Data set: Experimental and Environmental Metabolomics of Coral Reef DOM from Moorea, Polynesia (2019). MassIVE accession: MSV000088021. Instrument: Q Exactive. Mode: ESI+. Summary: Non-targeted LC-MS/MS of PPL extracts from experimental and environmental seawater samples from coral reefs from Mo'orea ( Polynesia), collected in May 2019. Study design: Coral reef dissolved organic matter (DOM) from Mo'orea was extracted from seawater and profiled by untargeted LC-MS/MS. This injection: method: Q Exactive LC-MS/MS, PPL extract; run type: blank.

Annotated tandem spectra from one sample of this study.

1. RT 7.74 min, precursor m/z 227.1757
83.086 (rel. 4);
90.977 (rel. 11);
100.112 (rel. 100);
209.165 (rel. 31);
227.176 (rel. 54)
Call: Ion formula C12H23N2O2+; adduct and structure open. Confidence 1.00.
Peak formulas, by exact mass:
- m/z 83.086 C6H11+
- m/z 100.112 C6H14N+
- m/z 209.165 C12H21N2O+ (loss of H2O)
- m/z 227.176 C12H23N2O2+ (precursor)

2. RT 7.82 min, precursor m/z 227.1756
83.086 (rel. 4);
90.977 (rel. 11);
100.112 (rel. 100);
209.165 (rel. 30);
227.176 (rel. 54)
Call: Ion formula C12H23N2O2+; adduct and structure open. Confidence 1.00.
Peak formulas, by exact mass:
- m/z 83.086 C6H11+
- m/z 100.112 C6H14N+
- m/z 209.165 C12H21N2O+ (loss of H2O)
- m/z 227.176 C12H23N2O2+ (precursor)

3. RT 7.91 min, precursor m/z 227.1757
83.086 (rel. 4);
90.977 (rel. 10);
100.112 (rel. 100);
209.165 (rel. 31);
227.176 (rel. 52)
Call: Ion formula C12H23N2O2+; adduct and structure open. Confidence 1.00.
Peak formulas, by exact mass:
- m/z 83.086 C6H11+
- m/z 100.112 C6H14N+
- m/z 209.165 C12H21N2O+ (loss of H2O)
- m/z 227.176 C12H23N2O2+ (precursor)

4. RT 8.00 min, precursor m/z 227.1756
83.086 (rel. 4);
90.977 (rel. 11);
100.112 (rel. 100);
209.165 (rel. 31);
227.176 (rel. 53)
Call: Ion formula C12H23N2O2+; adduct and structure open. Confidence 1.00.
Peak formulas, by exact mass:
- m/z 100.112 C6H14N+
- m/z 209.165 C12H21N2O+ (loss of H2O)
- m/z 227.176 C12H23N2O2+ (precursor)

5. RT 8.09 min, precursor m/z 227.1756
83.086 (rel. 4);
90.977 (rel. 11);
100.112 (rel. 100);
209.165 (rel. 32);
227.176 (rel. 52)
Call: Ion formula C12H23N2O2+; adduct and structure open. Confidence 1.00.
Peak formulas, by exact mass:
- m/z 100.112 C6H14N+
- m/z 209.165 C12H21N2O+ (loss of H2O)
- m/z 227.176 C12H23N2O2+ (precursor)

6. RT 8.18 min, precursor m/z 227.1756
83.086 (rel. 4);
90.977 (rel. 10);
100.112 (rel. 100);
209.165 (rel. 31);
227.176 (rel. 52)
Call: Ion formula C12H23N2O2+; adduct and structure open. Confidence 1.00.
Peak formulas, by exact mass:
- m/z 100.112 C6H14N+
- m/z 209.165 C12H21N2O+ (loss of H2O)
- m/z 227.176 C12H23N2O2+ (precursor)

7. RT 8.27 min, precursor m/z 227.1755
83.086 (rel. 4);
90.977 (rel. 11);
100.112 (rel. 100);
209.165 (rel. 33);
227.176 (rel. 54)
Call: Ion formula C12H23N2O2+; adduct and structure open. Confidence 1.00.
Peak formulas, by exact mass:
- m/z 83.086 C6H11+
- m/z 100.112 C6H14N+
- m/z 209.165 C12H21N2O+ (loss of H2O)
- m/z 227.176 C12H23N2O2+ (precursor)

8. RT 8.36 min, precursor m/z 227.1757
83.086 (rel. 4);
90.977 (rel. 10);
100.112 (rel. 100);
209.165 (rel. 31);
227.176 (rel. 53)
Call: Ion formula C12H23N2O2+; adduct and structure open. Confidence 1.00.
Peak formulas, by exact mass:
- m/z 100.112 C6H14N+
- m/z 209.165 C12H21N2O+ (loss of H2O)
- m/z 227.176 C12H23N2O2+ (precursor)

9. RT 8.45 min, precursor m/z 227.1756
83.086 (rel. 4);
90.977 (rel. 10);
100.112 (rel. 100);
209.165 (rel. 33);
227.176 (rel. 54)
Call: Ion formula C12H23N2O2+; adduct and structure open. Confidence 1.00.
Peak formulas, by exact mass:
- m/z 83.086 C6H11+
- m/z 100.112 C6H14N+
- m/z 209.165 C12H21N2O+ (loss of H2O)
- m/z 227.176 C12H23N2O2+ (precursor)

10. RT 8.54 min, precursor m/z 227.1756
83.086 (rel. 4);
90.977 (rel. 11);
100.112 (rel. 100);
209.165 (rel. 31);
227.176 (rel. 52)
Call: Ion formula C12H23N2O2+; adduct and structure open. Confidence 1.00.
Peak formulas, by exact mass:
- m/z 100.112 C6H14N+
- m/z 209.165 C12H21N2O+ (loss of H2O)
- m/z 227.176 C12H23N2O2+ (precursor)

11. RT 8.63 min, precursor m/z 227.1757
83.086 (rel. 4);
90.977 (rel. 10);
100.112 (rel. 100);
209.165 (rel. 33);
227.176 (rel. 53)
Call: Ion formula C12H23N2O2+; adduct and structure open. Confidence 1.00.
Peak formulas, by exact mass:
- m/z 100.112 C6H14N+
- m/z 209.165 C12H21N2O+ (loss of H2O)
- m/z 227.176 C12H23N2O2+ (precursor)

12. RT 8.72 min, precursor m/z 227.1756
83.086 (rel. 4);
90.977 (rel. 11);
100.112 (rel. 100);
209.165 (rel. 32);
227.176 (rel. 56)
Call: Ion formula C12H23N2O2+; adduct and structure open. Confidence 1.00.
Peak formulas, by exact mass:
- m/z 83.086 C6H11+
- m/z 100.112 C6H14N+
- m/z 209.165 C12H21N2O+ (loss of H2O)
- m/z 227.176 C12H23N2O2+ (precursor)

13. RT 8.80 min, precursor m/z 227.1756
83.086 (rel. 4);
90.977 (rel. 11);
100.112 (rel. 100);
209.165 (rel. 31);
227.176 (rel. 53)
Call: Ion formula C12H23N2O2+; adduct and structure open. Confidence 1.00.
Peak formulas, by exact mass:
- m/z 83.086 C6H11+
- m/z 100.112 C6H14N+
- m/z 209.165 C12H21N2O+ (loss of H2O)
- m/z 227.176 C12H23N2O2+ (precursor)

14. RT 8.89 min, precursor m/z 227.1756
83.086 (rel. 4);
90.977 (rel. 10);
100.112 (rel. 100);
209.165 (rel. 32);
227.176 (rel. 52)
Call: Ion formula C12H23N2O2+; adduct and structure open. Confidence 1.00.
Peak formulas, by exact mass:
- m/z 100.112 C6H14N+
- m/z 209.165 C12H21N2O+ (loss of H2O)
- m/z 227.176 C12H23N2O2+ (precursor)

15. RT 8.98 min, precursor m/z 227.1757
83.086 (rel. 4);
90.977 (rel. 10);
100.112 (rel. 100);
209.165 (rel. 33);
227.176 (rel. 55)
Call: Ion formula C12H23N2O2+; adduct and structure open. Confidence 1.00.
Peak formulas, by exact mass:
- m/z 100.112 C6H14N+
- m/z 209.165 C12H21N2O+ (loss of H2O)
- m/z 227.176 C12H23N2O2+ (precursor)

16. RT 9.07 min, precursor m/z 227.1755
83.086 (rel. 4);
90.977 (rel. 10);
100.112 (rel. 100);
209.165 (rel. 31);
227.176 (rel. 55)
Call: Ion formula C12H23N2O2+; adduct and structure open. Confidence 1.00.
Peak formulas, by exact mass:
- m/z 83.086 C6H11+
- m/z 100.112 C6H14N+
- m/z 209.165 C12H21N2O+ (loss of H2O)
- m/z 227.176 C12H23N2O2+ (precursor)

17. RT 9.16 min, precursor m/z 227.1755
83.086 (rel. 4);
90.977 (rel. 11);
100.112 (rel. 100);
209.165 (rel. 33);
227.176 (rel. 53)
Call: Ion formula C12H23N2O2+; adduct and structure open. Confidence 1.00.
Peak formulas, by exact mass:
- m/z 100.112 C6H14N+
- m/z 209.165 C12H21N2O+ (loss of H2O)
- m/z 227.176 C12H23N2O2+ (precursor)

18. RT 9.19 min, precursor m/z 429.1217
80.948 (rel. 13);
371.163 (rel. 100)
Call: No annotation.

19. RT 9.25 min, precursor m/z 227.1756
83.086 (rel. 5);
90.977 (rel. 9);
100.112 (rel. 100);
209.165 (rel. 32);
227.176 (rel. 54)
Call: Ion formula C12H23N2O2+; adduct and structure open. Confidence 1.00.
Peak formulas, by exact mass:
- m/z 83.086 C6H11+
- m/z 100.112 C6H14N+
- m/z 209.165 C12H21N2O+ (loss of H2O)
- m/z 227.176 C12H23N2O2+ (precursor)

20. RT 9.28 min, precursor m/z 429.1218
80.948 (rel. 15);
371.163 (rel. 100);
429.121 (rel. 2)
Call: No annotation.
